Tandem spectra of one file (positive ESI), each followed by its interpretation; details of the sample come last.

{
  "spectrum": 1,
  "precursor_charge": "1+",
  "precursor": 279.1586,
  "peakList": [[95.085,363,"C7H11+"],[97.999,254,"C4H2O3+•"],[121.101,413,"C9H13+"],[123.116,243,"C9H15+"],[149.023,999,"C8H5O3+"],[261.059,550],[261.217,445]]
}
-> C16H23O4+; most likely C16H22O4 as [M+H]+. No structure assigned. Likely class: Benzene and substituted derivatives. Observed at 76.3 min.
Possible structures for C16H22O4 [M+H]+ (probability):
Dibutyl phthalate, CCCCOC(=O)c1ccccc1C(=O)OCCCC, p=30%
Diisobutyl phthalate, CC(C)COC(=O)c1ccccc1C(=O)OCC(C)C, p=4%
Octyl hydrogen phthalate, CCCCCCCCOC(=O)c1ccccc1C(=O)O, p=3%
something else, p=63%

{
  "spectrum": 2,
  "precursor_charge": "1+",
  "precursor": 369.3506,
  "peakList": [[95.085,72,"C7H11+"],[109.101,102,"C8H13+"],[121.101,47,"C9H13+"],[123.117,51,"C9H15+"],[135.117,134,"C10H15+"],[147.117,184,"C11H15+"],[149.132,84,"C11H17+"],[161.132,167,"C12H17+"],[175.148,75,"C13H19+"],[189.164,74,"C14H21+"],[203.179,54,"C15H23+"],[215.179,85,"C16H23+"],[217.195,43,"C16H25+"],[233.226,50,"C17H29+"],[243.211,63,"C18H27+"],[247.243,38,"C18H31+"],[257.226,48,"C19H29+"],[259.242,87,"C19H31+"],[273.257,39,"C20H33+ loss of C7H12"],[287.273,43,"C21H35+ loss of C6H10"],[327.077,37],[369.352,999,"precursor"]]
}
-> The ion is C27H45+. Likely class: Steroids and steroid derivatives. Observed at 75.1 min.

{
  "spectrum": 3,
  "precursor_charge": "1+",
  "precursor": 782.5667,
  "peakList": [[146.982,207,"C2H5NaO4P+"],[184.073,999],[577.518,104],[599.499,152,"C37H68NaO4+"],[723.490,42,"C39H73NaO8P+ loss of C3H9N"]]
}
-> The ion is C42H82NNaO8P+. Likely class: Glycerophospholipids. Observed at 77.6 min.

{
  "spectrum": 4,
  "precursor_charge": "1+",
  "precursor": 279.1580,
  "peakList": [[95.085,357,"C7H11+"],[101.852,188],[106.110,191],[109.101,264,"C8H13+"],[121.099,246],[143.834,190],[149.023,999,"C8H5O3+"],[149.133,335,"C11H17+"],[202.187,176],[261.212,250]]
}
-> C16H23O4+; most likely C16H22O4 as [M+H]+. No structure assigned. Likely class: Benzene and substituted derivatives. Observed at 75.2 min.
Possible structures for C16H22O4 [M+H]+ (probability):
Dibutyl phthalate, CCCCOC(=O)c1ccccc1C(=O)OCCCC, p=18%
Octyl hydrogen phthalate, CCCCCCCCOC(=O)c1ccccc1C(=O)O, p=3%
Diisobutyl phthalate, CC(C)COC(=O)c1ccccc1C(=O)OCC(C)C, p=3%
something else, p=76%

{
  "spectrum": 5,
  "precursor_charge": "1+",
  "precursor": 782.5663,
  "peakList": [[146.982,258,"C2H5NaO4P+"],[184.073,999],[577.518,135],[599.499,182,"C37H68NaO4+"],[723.488,54]]
}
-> The ion is C42H82NNaO8P+. Likely class: Glycerophospholipids. Observed at 81.8 min.

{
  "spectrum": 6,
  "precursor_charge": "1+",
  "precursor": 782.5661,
  "peakList": [[146.982,178,"C2H5NaO4P+"],[184.073,999],[577.518,103],[599.500,236],[723.490,143,"C39H73NaO8P+ loss of C3H9N"],[782.566,107,"precursor"]]
}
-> The ion is C42H82NNaO8P+. Likely class: Glycerophospholipids. Observed at 79.7 min.

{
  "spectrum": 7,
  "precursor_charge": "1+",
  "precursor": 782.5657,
  "peakList": [[146.982,137,"C2H5NaO4P+"],[184.073,999],[577.518,75],[599.500,103],[723.489,30]]
}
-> The ion is C42H82NNaO8P+. Likely class: Glycerophospholipids. Observed at 75.5 min.

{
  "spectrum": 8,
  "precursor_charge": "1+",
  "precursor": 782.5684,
  "peakList": [[146.982,287,"C2H5NaO4P+"],[184.073,999],[577.519,134],[599.499,192,"C37H68NaO4+"],[723.487,45]]
}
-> The ion is C42H82NNaO8P+. Likely class: Glycerophospholipids. Observed at 87.9 min.

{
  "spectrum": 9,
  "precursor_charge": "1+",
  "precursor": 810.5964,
  "peakList": [[146.982,198],[184.073,999,"C5H15NO4P+"],[605.550,81,"C39H73O4+"],[626.583,110],[627.528,110],[627.593,107,"C39H79O5+"],[750.579,31]]
}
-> C46H85NO8P+; most likely C46H84NO8P as [M+H]+. No structure assigned. Likely class: Glycerophospholipids. Observed at 83.4 min.

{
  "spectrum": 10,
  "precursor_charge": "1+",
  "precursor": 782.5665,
  "peakList": [[146.982,139,"C2H5NaO4P+"],[184.073,999],[577.518,78],[599.500,169],[723.490,116,"C39H73NaO8P+ loss of C3H9N"],[782.567,82,"precursor"]]
}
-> The ion is C42H82NNaO8P+. Likely class: Glycerophospholipids. Observed at 76.6 min.

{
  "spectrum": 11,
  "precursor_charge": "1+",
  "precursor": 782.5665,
  "peakList": [[146.982,311,"C2H5NaO4P+"],[184.073,999],[577.519,141],[599.500,219],[723.488,59]]
}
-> The ion is C42H82NNaO8P+. Likely class: Glycerophospholipids. Observed at 86.9 min.

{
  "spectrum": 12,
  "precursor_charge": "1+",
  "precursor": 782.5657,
  "peakList": [[146.982,247,"C2H5NaO4P+"],[184.073,999],[577.518,117],[599.499,227,"C37H68NaO4+"],[723.486,54]]
}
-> The ion is C42H82NNaO8P+. Likely class: Glycerophospholipids. Observed at 84.9 min.

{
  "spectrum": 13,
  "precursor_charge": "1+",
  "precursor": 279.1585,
  "peakList": [[116.001,174],[132.110,183],[135.116,179,"C10H15+"],[149.023,999,"C8H5O3+"],[261.056,451],[261.183,218]]
}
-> C16H23O4+; most likely C16H22O4 as [M+H]+. No structure assigned. Likely class: Benzene and substituted derivatives. Observed at 79.3 min.
Possible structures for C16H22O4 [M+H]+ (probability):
Dibutyl phthalate, CCCCOC(=O)c1ccccc1C(=O)OCCCC, p=30%
Diisobutyl phthalate, CC(C)COC(=O)c1ccccc1C(=O)OCC(C)C, p=4%
Octyl hydrogen phthalate, CCCCCCCCOC(=O)c1ccccc1C(=O)O, p=4%
something else, p=62%

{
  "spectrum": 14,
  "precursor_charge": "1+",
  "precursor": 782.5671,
  "peakList": [[146.982,250,"C2H5NaO4P+"],[184.073,999],[577.517,135],[599.499,219,"C37H68NaO4+"],[723.488,67]]
}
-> The ion is C42H82NNaO8P+. Likely class: Glycerophospholipids. Observed at 83.8 min.

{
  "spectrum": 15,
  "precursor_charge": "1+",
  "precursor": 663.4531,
  "peakList": [[439.203,133,"C26H32O4P+"],[495.265,999,"C30H40O4P+"],[551.328,723,"C34H48O4P+"],[607.390,190,"C38H56O4P+ loss of C4H8"]]
}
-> C42H63O4P, seen as [M+H]+. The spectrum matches Tris(2,4-di-tert-butylphenyl)phosphate, CC(C)(C)c1ccc(OP(=O)(Oc2ccc(C(C)(C)C)cc2C(C)(C)C)Oc2ccc(C(C)(C)C)cc2C(C)(C)C)c(C(C)(C)C)c1 (MSI level 2). Class: Organic phosphoric acids and derivatives. Observed at 85.0 min.

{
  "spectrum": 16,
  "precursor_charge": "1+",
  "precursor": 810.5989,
  "peakList": [[146.982,190],[184.073,999,"C5H15NO4P+"],[537.489,31],[605.548,79,"C39H73O4+"],[626.584,113],[627.526,107],[627.596,82],[750.575,36]]
}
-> C46H85NO8P+; most likely C46H84NO8P as [M+H]+. No structure assigned. Likely class: Glycerophospholipids. Observed at 82.4 min.

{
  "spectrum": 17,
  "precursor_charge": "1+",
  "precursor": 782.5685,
  "peakList": [[146.982,301,"C2H5NaO4P+"],[184.073,999],[577.517,128],[599.499,217,"C37H68NaO4+"],[723.487,68],[782.569,34,"precursor"]]
}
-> The ion is C42H82NNaO8P+. Likely class: Glycerophospholipids. Observed at 90.0 min.

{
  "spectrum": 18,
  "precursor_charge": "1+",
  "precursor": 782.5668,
  "peakList": [[146.982,280,"C2H5NaO4P+"],[184.073,999],[577.518,137],[599.500,196],[723.489,54]]
}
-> The ion is C42H82NNaO8P+. Likely class: Glycerophospholipids. Observed at 85.9 min.

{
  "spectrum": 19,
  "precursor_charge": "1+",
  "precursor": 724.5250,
  "peakList": [[93.070,98,"C7H9+"],[95.085,118,"C7H11+"],[97.065,60,"C6H9O+"],[105.070,131,"C8H9+"],[107.085,59,"C8H11+"],[109.101,104,"C8H13+"],[117.069,92,"C9H9+"],[119.085,198,"C9H11+"],[121.101,134,"C9H13+"],[129.055,154,"C6H9O3+"],[131.085,59,"C10H11+"],[133.101,145,"C10H13+"],[145.101,56,"C11H13+"],[146.982,97],[147.117,62,"C11H15+"],[157.101,100,"C12H13+"],[171.117,65,"C13H15+"],[175.148,60,"C13H19+"],[203.179,238,"C15H23+"],[266.284,314,"C18H36N+"],[361.274,999,"C23H37O3+"],[364.260,387,"C18H39NO4P+"]]
}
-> The ion is C41H75NO7P+. Likely class: Glycerophospholipids. Observed at 76.9 min.

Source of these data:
Organism: Papio anubis
MS platform: LTQ Orbitrap Velos (Thermo Scientific)
Preparation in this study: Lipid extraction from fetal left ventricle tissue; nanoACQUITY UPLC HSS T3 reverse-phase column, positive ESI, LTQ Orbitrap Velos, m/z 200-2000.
Material: fetal cardiac tissue
Project: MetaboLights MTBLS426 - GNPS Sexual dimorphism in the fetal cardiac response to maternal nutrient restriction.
Tags: Papio anubis
Repository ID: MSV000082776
